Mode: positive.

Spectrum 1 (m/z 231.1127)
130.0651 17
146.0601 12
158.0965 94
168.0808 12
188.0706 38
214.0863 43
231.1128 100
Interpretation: The precursor loses H3N (ammonia) to 214.0863. Characteristic ions: 130.0651 indolylmethyl (quinolinium). C13H14N2O2, seen as [M+H]+. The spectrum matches Tetrahydroharman-3-carboxylic acid, N1C(C(=O)O)Cc2c([nH]c3ccccc23)C1C (MSI level 2). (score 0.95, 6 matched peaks).

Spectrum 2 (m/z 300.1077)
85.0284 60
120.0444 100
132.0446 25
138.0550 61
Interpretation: Main product ions: 138.0550 C7H8NO2+, 120.0444 C7H6NO+. Ion C13H18NO7+, likely [M+H]+ of C13H17NO7; structure open. Confidence 0.99.
Chance of each structure for C13H17NO7 [M+H]+: anthraniloyl-O-glucose, Nc1ccccc1C(=O)OC1OC(CO)C(O)C(O)C1O 0.12 | O=C(O)c1ccccc1NC1OC(CO)C(O)C(O)C1O 0.09 | other 0.79

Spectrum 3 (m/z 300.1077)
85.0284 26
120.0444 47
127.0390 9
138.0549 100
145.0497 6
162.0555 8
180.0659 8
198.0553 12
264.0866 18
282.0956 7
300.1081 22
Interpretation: Ion C13H18NO7+, likely [M+H]+ of C13H17NO7; structure open. Confidence 0.97.
Chance of each structure for C13H17NO7 [M+H]+: O=C(O)c1ccccc1NC1OC(CO)C(O)C(O)C1O 0.36 | anthraniloyl-O-glucose, Nc1ccccc1C(=O)OC1OC(CO)C(O)C(O)C1O 0.05 | other 0.59

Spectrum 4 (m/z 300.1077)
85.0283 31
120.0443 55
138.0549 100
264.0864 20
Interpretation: Fragments: 264.0864 C13H14NO5+, 138.0549 C7H8NO2+, 120.0443 C7H6NO+, 85.0283 C4H5O2+. Ion C13H18NO7+, likely [M+H]+ of C13H17NO7; structure open. Confidence 1.00.
Chance of each structure for C13H17NO7 [M+H]+: anthraniloyl-O-glucose, Nc1ccccc1C(=O)OC1OC(CO)C(O)C(O)C1O 0.12 | O=C(O)c1ccccc1NC1OC(CO)C(O)C(O)C1O 0.09 | other 0.79

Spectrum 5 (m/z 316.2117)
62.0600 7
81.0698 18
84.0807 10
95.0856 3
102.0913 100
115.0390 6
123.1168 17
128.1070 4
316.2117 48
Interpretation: Fragment formulas: 123.1168 C9H15+, 102.0913 C5H12NO+, 81.0698 C6H9+. Ion C16H30NO5+, likely [M+H]+ of C16H29NO5; structure open. Class: Fatty Acyls. Confidence 0.90.
Chance of each structure for C16H29NO5 [M+H]+: COC(=O)CCC(=O)OCCN1C(C)(C)CC(O)CC1(C)C 0.11 | CC1(C)CC(OC(=O)CCCC(=O)O)CC(C)(C)N1CCO (in silico) 0.03 | COC(=O)CCC(=O)OC1CC(C)(C)N(CCO)C(C)(C)C1 (in silico) 0.03 | other 0.83

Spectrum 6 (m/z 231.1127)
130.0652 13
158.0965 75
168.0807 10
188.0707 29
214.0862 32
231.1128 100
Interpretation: The precursor loses H3N (ammonia) to 214.0862. Characteristic ions: 130.0652 indolylmethyl (quinolinium). Tetrahydroharman-3-carboxylic acid, C13H14N2O2, [M+H]+, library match (level 2). SMILES CC1NC(C(=O)O)Cc2c1[nH]c1ccccc21. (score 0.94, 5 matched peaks).

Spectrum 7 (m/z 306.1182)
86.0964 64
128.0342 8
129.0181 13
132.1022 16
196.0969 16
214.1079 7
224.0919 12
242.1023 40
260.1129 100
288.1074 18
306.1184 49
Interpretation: Fragments: 260.1129 C11H18NO6+, 86.0964 C5H12N+. Ion C12H20NO8+, likely [M+H]+ of C12H19NO8; structure open. Class: Carboxylic acids and derivatives. Confidence 0.99.
Chance of each structure for C12H19NO8 [M+H]+: CCC(C)C(NC(=O)CC(O)(CC(=O)O)C(=O)O)C(=O)O (in silico) 0.09 | CCC(C)C(NC(=O)C(O)(CC(=O)O)CC(=O)O)C(=O)O (in silico) 0.06 | other 0.85

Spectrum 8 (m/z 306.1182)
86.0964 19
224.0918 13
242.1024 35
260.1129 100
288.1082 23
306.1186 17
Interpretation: Fragments: 260.1129 C11H18NO6+, 242.1024 C11H16NO5+. Composition C12H20NO8+; not identified further. Class: Carboxylic acids and derivatives. Confidence 1.00.

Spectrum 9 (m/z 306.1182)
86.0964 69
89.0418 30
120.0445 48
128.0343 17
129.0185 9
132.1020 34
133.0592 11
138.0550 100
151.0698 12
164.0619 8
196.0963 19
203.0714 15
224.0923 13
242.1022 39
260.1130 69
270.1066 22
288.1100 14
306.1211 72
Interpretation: Unknown.

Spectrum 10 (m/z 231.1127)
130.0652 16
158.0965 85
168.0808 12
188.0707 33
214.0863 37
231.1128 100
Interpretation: Neutral losses: H3N (ammonia) to 214.0863. Characteristic ions: 130.0652 indolylmethyl (quinolinium). Tetrahydroharman-3-carboxylic acid, C13H14N2O2, [M+H]+, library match (level 2). SMILES CC1NC(C(=O)O)Cc2c1[nH]c1ccccc21. Belongs to Alkaloids and derivatives / Harmala alkaloids. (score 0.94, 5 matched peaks).

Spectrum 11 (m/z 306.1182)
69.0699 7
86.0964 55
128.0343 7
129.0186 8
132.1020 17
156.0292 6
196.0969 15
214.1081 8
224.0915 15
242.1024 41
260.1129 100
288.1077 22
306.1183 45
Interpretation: Fragment formulas: 260.1129 C11H18NO6+, 86.0964 C5H12N+. Ion C12H20NO8+, likely [M+H]+ of C12H19NO8; structure open. Class: Carboxylic acids and derivatives. Confidence 0.99.
Chance of each structure for C12H19NO8 [M+H]+: CCC(C)C(NC(=O)CC(O)(CC(=O)O)C(=O)O)C(=O)O (in silico) 0.09 | CCC(C)C(NC(=O)C(O)(CC(=O)O)CC(=O)O)C(=O)O (in silico) 0.06 | other 0.85

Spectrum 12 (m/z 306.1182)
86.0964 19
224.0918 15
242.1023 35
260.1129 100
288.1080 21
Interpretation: Fragments: 288.1080 C12H18NO7+, 260.1129 C11H18NO6+, 242.1023 C11H16NO5+, 86.0964 C5H12N+. Composition C12H20NO8+; not identified further. Class: Carboxylic acids and derivatives. Confidence 1.00.

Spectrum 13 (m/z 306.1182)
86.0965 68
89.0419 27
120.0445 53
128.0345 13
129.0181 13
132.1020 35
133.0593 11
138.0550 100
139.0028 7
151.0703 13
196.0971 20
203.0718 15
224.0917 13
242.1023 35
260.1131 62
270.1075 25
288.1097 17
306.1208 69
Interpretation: No confident match or formula.

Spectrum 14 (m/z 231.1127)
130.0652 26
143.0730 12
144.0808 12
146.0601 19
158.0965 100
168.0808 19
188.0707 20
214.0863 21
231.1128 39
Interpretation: The precursor loses H3N (ammonia) to 214.0863. Characteristic ions: 130.0652 indolylmethyl (quinolinium). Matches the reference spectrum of Tetrahydroharman-3-carboxylic acid. Formula C13H14N2O2, ion [M+H]+, structure CC1NC(C(=O)O)Cc2c1[nH]c1ccccc21. Belongs to Alkaloids and derivatives > Harmala alkaloids. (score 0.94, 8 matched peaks).

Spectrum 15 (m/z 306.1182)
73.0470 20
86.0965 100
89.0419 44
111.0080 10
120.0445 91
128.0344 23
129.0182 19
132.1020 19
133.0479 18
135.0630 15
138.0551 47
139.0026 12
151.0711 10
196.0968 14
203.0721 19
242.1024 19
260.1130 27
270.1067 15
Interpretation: Fragments: 260.1130 C11H18NO6+, 138.0551 C7H8NO2+, 132.1020 C6H14NO2+, 128.0344 C5H6NO3+, 120.0445 C7H6NO+, 86.0965 C5H12N+. Ion C12H20NO8+, likely [M+H]+ of C12H19NO8; structure open. Class: Carboxylic acids and derivatives. Confidence 0.98.
Chance of each structure for C12H19NO8 [M+H]+: CC(C)CC(NC(=O)C(O)(CC(=O)O)CC(=O)O)C(=O)O (in silico) 0.11 | CC(C)CC(NC(=O)CC(O)(CC(=O)O)C(=O)O)C(=O)O (in silico) 0.07 | other 0.82

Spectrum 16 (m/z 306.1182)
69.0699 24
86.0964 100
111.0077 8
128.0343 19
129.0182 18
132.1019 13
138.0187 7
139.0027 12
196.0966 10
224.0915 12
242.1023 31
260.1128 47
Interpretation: Peaks explained: 260.1128 C11H18NO6+, 242.1023 C11H16NO5+, 129.0182 C5H5O4+, 128.0343 C5H6NO3+, 86.0964 C5H12N+, 69.0699 C5H9+. Composition C12H20NO8+; not identified further. Class: Carboxylic acids and derivatives. Confidence 1.00.

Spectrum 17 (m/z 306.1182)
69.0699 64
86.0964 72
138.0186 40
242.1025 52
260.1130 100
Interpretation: Fragment formulas: 260.1130 C11H18NO6+, 242.1025 C11H16NO5+, 138.0186 C6H4NO3+, 86.0964 C5H12N+, 69.0699 C5H9+. Composition C12H20NO8+; not identified further. Confidence 1.00.

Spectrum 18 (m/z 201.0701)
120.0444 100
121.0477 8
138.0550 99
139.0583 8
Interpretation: Unknown.

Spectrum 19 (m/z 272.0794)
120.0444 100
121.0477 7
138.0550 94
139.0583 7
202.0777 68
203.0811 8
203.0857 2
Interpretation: Unassigned.

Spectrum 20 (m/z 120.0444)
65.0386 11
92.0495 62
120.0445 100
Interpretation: Main product ions: 92.0495 C6H6N+, 65.0386 C5H5+. Composition C7H6NO+; not identified further. Possibly formed in the source. Confidence 1.00.
